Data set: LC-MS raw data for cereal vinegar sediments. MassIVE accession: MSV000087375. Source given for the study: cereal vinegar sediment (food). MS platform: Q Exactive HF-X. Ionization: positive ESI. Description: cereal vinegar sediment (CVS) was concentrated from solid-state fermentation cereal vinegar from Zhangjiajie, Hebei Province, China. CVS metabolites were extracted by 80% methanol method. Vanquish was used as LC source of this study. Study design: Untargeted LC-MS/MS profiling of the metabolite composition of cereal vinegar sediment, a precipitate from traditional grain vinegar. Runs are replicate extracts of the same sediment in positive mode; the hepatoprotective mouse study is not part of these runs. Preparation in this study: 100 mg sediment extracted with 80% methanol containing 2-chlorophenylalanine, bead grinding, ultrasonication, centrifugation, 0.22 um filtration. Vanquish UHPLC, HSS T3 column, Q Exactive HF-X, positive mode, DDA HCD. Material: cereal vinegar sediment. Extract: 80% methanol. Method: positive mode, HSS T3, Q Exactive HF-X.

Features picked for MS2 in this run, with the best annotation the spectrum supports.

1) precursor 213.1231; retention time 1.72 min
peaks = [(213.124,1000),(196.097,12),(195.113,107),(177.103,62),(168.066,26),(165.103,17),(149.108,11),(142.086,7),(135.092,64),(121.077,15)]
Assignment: Ion formula C10H17N2O3+; adduct and structure open. Estimated probability 1.00.
Peaks:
- 121.077: C7H9N2+ (loss of C3H8O3)
- 135.092: C8H11N2+ (loss of C2H6O3)
- 142.086: C7H12NO2+ (loss of C3H5NO)
- 149.108: C9H13N2+ (loss of CH2O2 + H2O)
- 165.103: C9H13N2O+ (loss of CH4O2)
- 168.066: C8H10NO3+ (loss of C2H7N)
- 177.103: C10H13N2O+ (loss of 2 H2O)
- 195.113: C10H15N2O2+ (loss of H2O)
- 196.097: C10H14NO3+ (loss of NH3)
- 213.124: precursor

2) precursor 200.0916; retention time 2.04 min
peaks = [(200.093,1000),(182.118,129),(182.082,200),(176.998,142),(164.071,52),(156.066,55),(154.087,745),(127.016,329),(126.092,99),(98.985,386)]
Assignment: Ion formula C9H14NO4+; adduct and structure open. Estimated probability 0.99.
Peaks:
- 126.092: C7H12NO+ (loss of C2H2O3)
- 154.087: C8H12NO2+ (loss of CH2O2)
- 156.066: C7H10NO3+ (loss of C2H4O)
- 164.071: C9H10NO2+ (loss of 2 H2O)
- 182.082: C9H12NO3+ (loss of H2O)
- 200.093: precursor

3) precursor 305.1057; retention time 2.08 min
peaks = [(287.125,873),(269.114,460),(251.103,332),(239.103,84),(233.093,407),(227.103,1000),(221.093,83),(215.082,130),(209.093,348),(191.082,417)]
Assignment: No annotation.

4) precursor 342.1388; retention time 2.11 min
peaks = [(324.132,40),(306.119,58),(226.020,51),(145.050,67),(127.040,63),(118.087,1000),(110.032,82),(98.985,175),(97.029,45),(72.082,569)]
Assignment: Ion formula C12H24NO10+; adduct and structure open. Estimated probability 0.96.
Peaks:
- 72.082: C4H10N+
- 97.029: C5H5O2+
- 118.087: C5H12NO2+
- 127.040: C6H7O3+
- 145.050: C6H9O4+ (loss of C6H15NO6)
- 226.020: C5H8NO9+ (loss of C7H16O)
- 306.119: C12H20NO8+ (loss of 2 H2O)

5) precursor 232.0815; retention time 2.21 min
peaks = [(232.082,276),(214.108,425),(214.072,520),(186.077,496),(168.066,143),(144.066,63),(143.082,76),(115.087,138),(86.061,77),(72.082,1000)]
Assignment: Ion formula C9H14NO6+; adduct and structure open. Estimated probability 1.00.
Peaks:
- 72.082: C4H10N+ (loss of C5H4O6)
- 86.061: C4H8NO+ (loss of C5H6O5)
- 144.066: C6H10NO3+ (loss of C3H4O3)
- 168.066: C8H10NO3+ (loss of CH2O2 + H2O)
- 186.077: C8H12NO4+ (loss of CH2O2)
- 214.072: C9H12NO5+ (loss of H2O)
- 232.082: precursor

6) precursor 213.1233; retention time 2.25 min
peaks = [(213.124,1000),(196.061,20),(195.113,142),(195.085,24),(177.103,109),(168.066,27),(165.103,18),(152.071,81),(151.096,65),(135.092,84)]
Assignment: Ion formula C10H17N2O3+; adduct and structure open. Estimated probability 0.99.
Peaks:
- 135.092: C8H11N2+ (loss of C2H6O3)
- 152.071: C8H10NO2+ (loss of C2H7NO)
- 165.103: C9H13N2O+ (loss of CH4O2)
- 168.066: C8H10NO3+ (loss of C2H7N)
- 177.103: C10H13N2O+ (loss of 2 H2O)
- 195.113: C10H15N2O2+ (loss of H2O)
- 213.124: precursor

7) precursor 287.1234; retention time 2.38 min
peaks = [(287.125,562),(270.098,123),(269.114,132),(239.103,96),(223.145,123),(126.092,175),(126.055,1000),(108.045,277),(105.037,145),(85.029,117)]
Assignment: Ion formula C12H19N2O6+; adduct and structure open. Estimated probability 1.00.
Peaks:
- 85.029: C4H5O2+
- 108.045: C6H6NO+ (loss of C6H13NO5)
- 126.055: C6H8NO2+ (loss of C6H11NO4)
- 126.092: C7H12NO+ (loss of C5H7NO5)
- 239.103: C11H15N2O4+ (loss of CH4O2)
- 269.114: C12H17N2O5+ (loss of H2O)
- 270.098: C12H16NO6+ (loss of NH3)
- 287.125: precursor

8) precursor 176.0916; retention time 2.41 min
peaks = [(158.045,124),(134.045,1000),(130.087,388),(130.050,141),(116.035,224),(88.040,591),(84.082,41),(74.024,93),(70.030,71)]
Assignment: Likely formula C7H13NO4 ([M+H]+, ion C7H14NO4+). Estimated probability 1.00.
Chance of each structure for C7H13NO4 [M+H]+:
- 2-(propan-2-ylamino)butanedioic acid, CC(C)NC(CC(=O)O)C(=O)O 0.18
- not listed 0.82
Peaks:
- 70.030: C3H4NO+ (loss of C4H10O3)
- 74.024: C2H4NO2+ (loss of C5H10O2)
- 84.082: C5H10N+ (loss of C2H4O4)
- 88.040: C3H6NO2+ (loss of C4H8O2)
- 116.035: C4H6NO3+ (loss of C3H8O)
- 130.050: C5H8NO3+ (loss of C2H6O)
- 130.087: C6H12NO2+ (loss of CH2O2)
- 134.045: C4H8NO4+ (loss of C3H6)

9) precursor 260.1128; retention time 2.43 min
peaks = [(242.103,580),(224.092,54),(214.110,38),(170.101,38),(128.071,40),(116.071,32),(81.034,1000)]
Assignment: Ion formula C11H18NO6+; adduct and structure open. Estimated probability 1.00.
Peaks:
- 81.034: C5H5O+ (loss of C6H13NO5)
- 128.071: C6H10NO2+ (loss of C5H8O4)
- 224.092: C11H14NO4+ (loss of 2 H2O)
- 242.103: C11H16NO5+ (loss of H2O)

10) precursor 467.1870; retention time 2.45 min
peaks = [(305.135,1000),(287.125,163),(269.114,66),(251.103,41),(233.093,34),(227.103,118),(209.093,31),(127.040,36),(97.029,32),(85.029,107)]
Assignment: Ion formula C18H31N2O12+; adduct and structure open. Estimated probability 1.00.
Peaks:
- 85.029: C4H5O2+
- 227.103: C10H15N2O4+
- 251.103: C12H15N2O4+
- 269.114: C12H17N2O5+ (loss of C6H14O7)
- 287.125: C12H19N2O6+ (loss of C6H12O6)
- 305.135: C12H21N2O7+ (loss of C6H10O5)

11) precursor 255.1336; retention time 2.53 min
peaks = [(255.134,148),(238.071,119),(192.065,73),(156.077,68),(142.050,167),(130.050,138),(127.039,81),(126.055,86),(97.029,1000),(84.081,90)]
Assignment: Ion formula C12H19N2O4+; adduct and structure open. Estimated probability 0.97.
Peaks:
- 84.081: C5H10N+ (loss of C7H9NO4)
- 97.029: C5H5O2+ (loss of C7H14N2O2)
- 126.055: C6H8NO2+ (loss of C6H11NO2)
- 127.039: C6H7O3+ (loss of C6H12N2O)
- 130.050: C5H8NO3+ (loss of C7H11NO)
- 142.050: C6H8NO3+ (loss of C6H11NO)
- 192.065: C10H10NO3+ (loss of C2H9NO)
- 255.134: precursor

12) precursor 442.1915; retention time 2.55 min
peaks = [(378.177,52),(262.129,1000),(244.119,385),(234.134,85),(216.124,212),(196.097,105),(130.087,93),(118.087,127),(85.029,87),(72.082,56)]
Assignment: Ion formula C17H32NO12+; adduct and structure open. Estimated probability 1.00.
Peaks:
- 72.082: C4H10N+
- 85.029: C4H5O2+
- 118.087: C5H12NO2+
- 130.087: C6H12NO2+
- 196.097: C10H14NO3+
- 216.124: C10H18NO4+
- 234.134: C10H20NO5+
- 244.119: C11H18NO5+ (loss of C6H14O7)
- 262.129: C11H20NO6+ (loss of C6H12O6)
- 378.177: C16H28NO9+ (loss of CH2O2 + H2O)

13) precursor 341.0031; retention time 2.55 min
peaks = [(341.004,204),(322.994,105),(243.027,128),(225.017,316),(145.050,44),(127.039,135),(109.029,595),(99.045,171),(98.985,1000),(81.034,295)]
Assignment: Likely formula C6H14O12P2 ([M+H]+, ion C6H15O12P2+). Estimated probability 0.98.
Chance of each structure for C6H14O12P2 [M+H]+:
- 1,6-di-O-phosphono-fructose, O=C(COP(=O)(O)O)C(O)C(O)C(O)COP(=O)(O)O 0.16
- Fosfructose, O=P(O)(O)OCC1OC(O)(COP(=O)(O)O)C(O)C1O 0.14
- 1D-Myo-inositol 1,3-bisphosphate, O=P(O)(O)OC1C(O)C(O)C(O)C(OP(=O)(O)O)C1O 0.09
- Glucose-1,6-diphosphate, O=P(O)(O)OCC1OC(OP(=O)(O)O)C(O)C(O)C1O 0.07
- O=P(O)(O)OCC1OC(O)C(OP(=O)(O)O)C(O)C1O (in silico) 0.04
- not listed 0.50
Peaks:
- 81.034: C5H5O+
- 98.985: H4O4P+
- 99.045: C5H7O2+
- 109.029: C6H5O2+
- 127.039: C6H7O3+
- 145.050: C6H9O4+ (loss of H6O8P2)
- 243.027: C6H12O8P+ (loss of H3PO4)
- 322.994: C6H13O11P2+ (loss of H2O)
- 341.004: precursor

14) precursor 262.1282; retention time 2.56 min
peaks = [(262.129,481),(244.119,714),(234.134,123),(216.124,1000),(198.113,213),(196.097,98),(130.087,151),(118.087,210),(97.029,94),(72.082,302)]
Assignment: Ion formula C11H20NO6+; adduct and structure open. Estimated probability 1.00.
Peaks:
- 72.082: C4H10N+ (loss of C7H10O6)
- 97.029: C5H5O2+ (loss of C6H15NO4)
- 118.087: C5H12NO2+ (loss of C6H8O4)
- 130.087: C6H12NO2+ (loss of C5H8O4)
- 196.097: C10H14NO3+ (loss of CH6O3)
- 198.113: C10H16NO3+ (loss of CH2O2 + H2O)
- 216.124: C10H18NO4+ (loss of CH2O2)
- 234.134: C10H20NO5+ (loss of CO)
- 244.119: C11H18NO5+ (loss of H2O)
- 262.129: precursor

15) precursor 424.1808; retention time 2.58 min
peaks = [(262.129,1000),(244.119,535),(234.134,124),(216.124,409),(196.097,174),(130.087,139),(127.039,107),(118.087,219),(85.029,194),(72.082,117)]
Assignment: Ion formula C17H30NO11+; adduct and structure open. Estimated probability 1.00.
Peaks:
- 72.082: C4H10N+
- 85.029: C4H5O2+
- 118.087: C5H12NO2+
- 127.039: C6H7O3+
- 130.087: C6H12NO2+
- 196.097: C10H14NO3+
- 216.124: C10H18NO4+
- 234.134: C10H20NO5+ (loss of C7H10O6)
- 244.119: C11H18NO5+ (loss of C6H12O6)
- 262.129: C11H20NO6+ (loss of C6H10O5)

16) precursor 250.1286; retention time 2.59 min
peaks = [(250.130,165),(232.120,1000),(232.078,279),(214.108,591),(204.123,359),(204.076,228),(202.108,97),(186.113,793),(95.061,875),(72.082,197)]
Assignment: Likely formula C10H19NO6 ([M+H]+, ion C10H20NO6+). Class: Carboxylic acids and derivatives. Estimated probability 0.98.
Peaks:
- 72.082: C4H10N+ (loss of C6H10O6)
- 186.113: C9H16NO3+ (loss of CH2O2 + H2O)
- 202.108: C9H16NO4+ (loss of CH4O2)
- 204.123: C9H18NO4+ (loss of CH2O2)
- 214.108: C10H16NO4+ (loss of 2 H2O)
- 232.120: C10H18NO5+ (loss of H2O)
- 250.130: precursor

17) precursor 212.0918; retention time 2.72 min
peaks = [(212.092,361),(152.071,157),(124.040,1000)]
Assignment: Ion formula C10H14NO4+; adduct and structure open. Estimated probability 1.00.
Peaks:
- 124.040: C6H6NO2+ (loss of C4H8O2)
- 152.071: C8H10NO2+ (loss of C2H4O2)
- 212.092: precursor

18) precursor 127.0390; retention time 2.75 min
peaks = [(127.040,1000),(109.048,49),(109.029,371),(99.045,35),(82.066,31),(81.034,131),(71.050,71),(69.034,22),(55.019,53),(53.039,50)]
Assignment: Ion formula C6H7O3+; adduct and structure open. Estimated probability 1.00.
Peaks:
- 53.039: C4H5+ (loss of C2H2O3)
- 55.019: C3H3O+ (loss of C3H4O2)
- 69.034: C4H5O+ (loss of C2H2O2)
- 71.050: C4H7O+ (loss of C2O2)
- 81.034: C5H5O+ (loss of CH2O2)
- 99.045: C5H7O2+ (loss of CO)
- 109.029: C6H5O2+ (loss of H2O)
- 127.040: precursor

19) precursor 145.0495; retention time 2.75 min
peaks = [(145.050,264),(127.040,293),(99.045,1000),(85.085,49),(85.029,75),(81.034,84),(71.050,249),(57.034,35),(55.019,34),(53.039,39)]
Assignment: Ion formula C6H9O4+; adduct and structure open. Estimated probability 1.00.
Peaks:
- 71.050: C4H7O+ (loss of C2H2O3)
- 81.034: C5H5O+ (loss of CH2O2 + H2O)
- 85.029: C4H5O2+ (loss of C2H4O2)
- 99.045: C5H7O2+ (loss of CH2O2)
- 127.040: C6H7O3+ (loss of H2O)
- 145.050: precursor

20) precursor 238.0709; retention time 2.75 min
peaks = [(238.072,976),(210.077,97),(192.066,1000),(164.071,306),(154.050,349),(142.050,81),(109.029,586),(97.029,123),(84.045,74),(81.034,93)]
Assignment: Ion formula C11H12NO5+; adduct and structure open. Class: Carboxylic acids and derivatives. Estimated probability 1.00.
Peaks:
- 81.034: C5H5O+ (loss of C6H7NO4)
- 84.045: C4H6NO+ (loss of C7H6O4)
- 97.029: C5H5O2+ (loss of C6H7NO3)
- 109.029: C6H5O2+ (loss of C5H7NO3)
- 142.050: C6H8NO3+ (loss of C5H4O2)
- 154.050: C7H8NO3+ (loss of C4H4O2)
- 164.071: C9H10NO2+ (loss of C2H2O3)
- 192.066: C10H10NO3+ (loss of CH2O2)
- 210.077: C10H12NO4+ (loss of CO)
- 238.072: precursor

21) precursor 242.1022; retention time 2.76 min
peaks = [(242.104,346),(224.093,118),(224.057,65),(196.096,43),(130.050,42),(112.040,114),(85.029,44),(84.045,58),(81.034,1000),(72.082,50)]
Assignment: Ion formula C11H16NO5+; adduct and structure open. Estimated probability 1.00.
Peaks:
- 72.082: C4H10N+ (loss of C7H6O5)
- 81.034: C5H5O+ (loss of C6H11NO4)
- 84.045: C4H6NO+ (loss of C7H10O4)
- 85.029: C4H5O2+ (loss of C7H11NO3)
- 112.040: C5H6NO2+ (loss of C6H10O3)
- 130.050: C5H8NO3+ (loss of C6H8O2)
- 224.093: C11H14NO4+ (loss of H2O)
- 242.104: precursor

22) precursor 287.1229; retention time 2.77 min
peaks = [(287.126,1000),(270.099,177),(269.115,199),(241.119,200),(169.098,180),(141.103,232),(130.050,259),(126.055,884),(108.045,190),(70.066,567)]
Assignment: Level 4: C12H19N2O6+.
Peaks:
- 70.066: C4H8N+
- 108.045: C6H6NO+ (loss of C6H13NO5)
- 126.055: C6H8NO2+ (loss of C6H11NO4)
- 130.050: C5H8NO3+ (loss of C7H11NO3)
- 141.103: C7H13N2O+ (loss of C5H6O5)
- 169.098: C8H13N2O2+ (loss of C4H6O4)
- 241.119: C11H17N2O4+ (loss of CH2O2)
- 269.115: C12H17N2O5+ (loss of H2O)
- 270.099: C12H16NO6+ (loss of NH3)
- 287.126: precursor

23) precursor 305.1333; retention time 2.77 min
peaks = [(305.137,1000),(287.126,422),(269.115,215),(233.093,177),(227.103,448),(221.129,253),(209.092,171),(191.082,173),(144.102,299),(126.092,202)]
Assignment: Tentative composition C12H21N2O7+. This ion alone may not settle the call. Estimated probability 0.58.
Peaks:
- 126.092: C7H12NO+ (loss of C5H9NO6)
- 144.102: C7H14NO2+ (loss of C5H7NO5)
- 191.082: C10H11N2O2+ (loss of C2H10O5)
- 209.092: C10H13N2O3+ (loss of C2H8O4)
- 227.103: C10H15N2O4+ (loss of C2H6O3)
- 233.093: C12H13N2O3+ (loss of H8O4)
- 269.115: C12H17N2O5+ (loss of 2 H2O)
- 287.126: C12H19N2O6+ (loss of H2O)
- 305.137: precursor

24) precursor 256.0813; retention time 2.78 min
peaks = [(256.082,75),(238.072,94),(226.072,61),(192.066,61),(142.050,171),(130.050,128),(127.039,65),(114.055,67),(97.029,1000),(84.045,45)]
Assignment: Ion formula C11H14NO6+; adduct and structure open. Estimated probability 0.99.
Peaks:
- 84.045: C4H6NO+ (loss of C7H8O5)
- 97.029: C5H5O2+ (loss of C6H9NO4)
- 114.055: C5H8NO2+ (loss of C6H6O4)
- 127.039: C6H7O3+ (loss of C5H7NO3)
- 130.050: C5H8NO3+ (loss of C6H6O3)
- 142.050: C6H8NO3+ (loss of C5H6O3)
- 192.066: C10H10NO3+ (loss of CH2O2 + H2O)
- 226.072: C10H12NO5+ (loss of CH2O)
- 238.072: C11H12NO5+ (loss of H2O)
- 256.082: precursor

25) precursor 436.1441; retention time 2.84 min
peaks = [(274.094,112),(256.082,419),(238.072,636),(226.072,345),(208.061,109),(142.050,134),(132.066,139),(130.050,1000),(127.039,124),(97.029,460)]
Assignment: Ion formula C17H26NO12+; adduct and structure open. Estimated probability 0.94.
Peaks:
- 97.029: C5H5O2+
- 127.039: C6H7O3+
- 130.050: C5H8NO3+
- 132.066: C5H10NO3+
- 142.050: C6H8NO3+
- 208.061: C10H10NO4+
- 226.072: C10H12NO5+
- 238.072: C11H12NO5+ (loss of C6H14O7)
- 256.082: C11H14NO6+ (loss of C6H12O6)
- 274.094: C11H16NO7+ (loss of C6H10O5)

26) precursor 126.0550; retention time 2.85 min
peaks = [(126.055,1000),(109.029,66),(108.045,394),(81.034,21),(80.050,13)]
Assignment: Ion formula C6H8NO2+; adduct and structure open. Estimated probability 1.00.
Peaks:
- 81.034: C5H5O+ (loss of CH3NO)
- 108.045: C6H6NO+ (loss of H2O)
- 109.029: C6H5O2+ (loss of NH3)
- 126.055: precursor

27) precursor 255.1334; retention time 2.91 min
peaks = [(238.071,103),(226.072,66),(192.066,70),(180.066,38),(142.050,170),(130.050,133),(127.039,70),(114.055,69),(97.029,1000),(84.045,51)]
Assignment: Ion formula C12H19N2O4+; adduct and structure open. Estimated probability 0.97.
Peaks:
- 84.045: C4H6NO+ (loss of C8H13NO3)
- 97.029: C5H5O2+ (loss of C7H14N2O2)
- 114.055: C5H8NO2+ (loss of C7H11NO2)
- 127.039: C6H7O3+ (loss of C6H12N2O)
- 130.050: C5H8NO3+ (loss of C7H11NO)
- 142.050: C6H8NO3+ (loss of C6H11NO)
- 192.066: C10H10NO3+ (loss of C2H9NO)

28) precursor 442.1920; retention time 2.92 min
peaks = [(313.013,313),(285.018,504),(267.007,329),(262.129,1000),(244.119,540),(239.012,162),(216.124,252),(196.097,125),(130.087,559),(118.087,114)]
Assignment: Likely formula C17H31NO12 ([M+H]+, ion C17H32NO12+). Estimated probability 0.99.
Peaks:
- 118.087: C5H12NO2+
- 130.087: C6H12NO2+
- 196.097: C10H14NO3+
- 216.124: C10H18NO4+
- 244.119: C11H18NO5+ (loss of C6H14O7)
- 262.129: C11H20NO6+ (loss of C6H12O6)

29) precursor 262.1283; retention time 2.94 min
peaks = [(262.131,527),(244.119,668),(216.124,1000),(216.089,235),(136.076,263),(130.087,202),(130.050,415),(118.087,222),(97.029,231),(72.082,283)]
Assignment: Ion formula C11H20NO6+; adduct and structure open. Estimated probability 0.99.
Chance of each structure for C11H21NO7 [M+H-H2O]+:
- N-(1-Deoxy-1-fructosyl)valine, CC(C)C(NCC1(O)OC(CO)C(O)C1O)C(=O)O 0.08
- CC(C)C(NCC(=O)C(O)C(O)C(O)CO)C(=O)O 0.04
- not listed 0.88
Peaks:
- 72.082: C4H10N+ (loss of C7H10O6)
- 97.029: C5H5O2+ (loss of C6H15NO4)
- 118.087: C5H12NO2+ (loss of C6H8O4)
- 130.050: C5H8NO3+ (loss of C6H12O3)
- 130.087: C6H12NO2+ (loss of C5H8O4)
- 136.076: C8H10NO+ (loss of C3H10O5)
- 216.089: C9H14NO5+ (loss of C2H6O)
- 216.124: C10H18NO4+ (loss of CH2O2)
- 244.119: C11H18NO5+ (loss of H2O)
- 262.131: precursor

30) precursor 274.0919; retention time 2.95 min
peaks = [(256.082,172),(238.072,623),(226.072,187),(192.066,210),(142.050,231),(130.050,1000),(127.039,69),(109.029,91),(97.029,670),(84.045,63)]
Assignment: Ion formula C11H16NO7+; adduct and structure open. Class: Carboxylic acids and derivatives. Estimated probability 0.99.
Chance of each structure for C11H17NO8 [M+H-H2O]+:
- N-Fructosyl pyroglutamate, O=C(O)C1CCC(=O)N1CC1(O)OC(CO)C(O)C1O 0.12
- O=C(O)C1CCC(=O)N1CC1(O)OCC(O)C(O)C1O 0.07
- O=C(CN1C(=O)CCC1C(=O)O)C(O)C(O)C(O)CO 0.04
- not listed 0.77
Peaks:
- 84.045: C4H6NO+ (loss of C7H10O6)
- 97.029: C5H5O2+ (loss of C6H11NO5)
- 109.029: C6H5O2+ (loss of C5H11NO5)
- 127.039: C6H7O3+ (loss of C5H9NO4)
- 130.050: C5H8NO3+ (loss of C6H8O4)
- 142.050: C6H8NO3+ (loss of C5H8O4)
- 192.066: C10H10NO3+ (loss of CH6O4)
- 226.072: C10H12NO5+ (loss of CH4O2)
- 238.072: C11H12NO5+ (loss of 2 H2O)
- 256.082: C11H14NO6+ (loss of H2O)
